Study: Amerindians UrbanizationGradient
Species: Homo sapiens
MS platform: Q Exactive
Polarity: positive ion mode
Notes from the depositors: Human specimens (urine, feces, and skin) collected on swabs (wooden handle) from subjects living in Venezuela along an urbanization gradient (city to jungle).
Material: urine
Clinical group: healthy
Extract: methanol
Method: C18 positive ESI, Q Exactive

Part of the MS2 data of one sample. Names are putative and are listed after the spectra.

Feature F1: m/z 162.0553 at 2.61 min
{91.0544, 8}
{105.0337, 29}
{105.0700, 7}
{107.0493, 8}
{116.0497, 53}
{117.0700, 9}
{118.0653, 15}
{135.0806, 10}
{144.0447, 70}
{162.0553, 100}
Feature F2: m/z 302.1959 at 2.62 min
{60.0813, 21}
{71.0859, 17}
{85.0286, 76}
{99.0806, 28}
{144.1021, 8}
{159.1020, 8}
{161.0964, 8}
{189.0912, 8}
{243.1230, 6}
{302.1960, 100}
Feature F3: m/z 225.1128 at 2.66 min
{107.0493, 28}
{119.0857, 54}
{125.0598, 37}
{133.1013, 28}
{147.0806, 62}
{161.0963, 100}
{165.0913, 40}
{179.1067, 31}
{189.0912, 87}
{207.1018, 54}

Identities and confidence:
F1 (162.0553): C9H8NO2+; most likely C9H7NO2 as [M+H]+. No structure assigned. (p = 0.99).
Structure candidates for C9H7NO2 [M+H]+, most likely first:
  2,8-Quinolinediol, O=c1ccc2cccc(O)c2[nH]1, p=7%
  Quinoline-4,8-diol, Oc1ccnc2c(O)cccc12, p=5%
  3-hydroxy-1H-quinolin-2-one, O=c1[nH]c2ccccc2cc1O, p=4%
  something else, p=84%
Peaks:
  91.0544 C7H7+ loss of C2HNO2
  105.0337 C7H5O+ loss of C2H3NO
  107.0493 C7H7O+ loss of C2HNO
  116.0497 C8H6N+ loss of CH2O2
  118.0653 C8H8N+ loss of CO2
  144.0447 C9H6NO+ loss of H2O
  162.0553 precursor
F2 (302.1959): Level 3: CAR 8:1;O | C15H27NO5 | [M+H]+.
Peaks:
  60.0813 C3H10N+
  71.0859 C5H11+
  85.0286 C4H5O2+
  99.0806 C6H11O+
  144.1021 C7H14NO2+ loss of C8H14O3
  159.1020 C8H15O3+ loss of C7H13NO2
  161.0964 C11H13O+ loss of C4H15NO4
  189.0912 C12H13O2+ loss of C3H15NO3
  243.1230 C12H19O5+ loss of C3H9N
  302.1960 precursor
F3 (225.1128): The ion is C12H17O4+.
Peaks:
  107.0493 C7H7O+ loss of C5H10O3
  119.0857 C9H11+ loss of C3H6O4
  125.0598 C7H9O2+ loss of C5H8O2
  133.1013 C10H13+ loss of C2H4O4
  147.0806 C10H11O+ loss of C2H6O3
  161.0963 C11H13O+ loss of CH2O2 + H2O
  165.0913 C10H13O2+ loss of C2H4O2
  179.1067 C11H15O2+ loss of CH2O2
  189.0912 C12H13O2+ loss of 2 H2O
  207.1018 C12H15O3+ loss of H2O
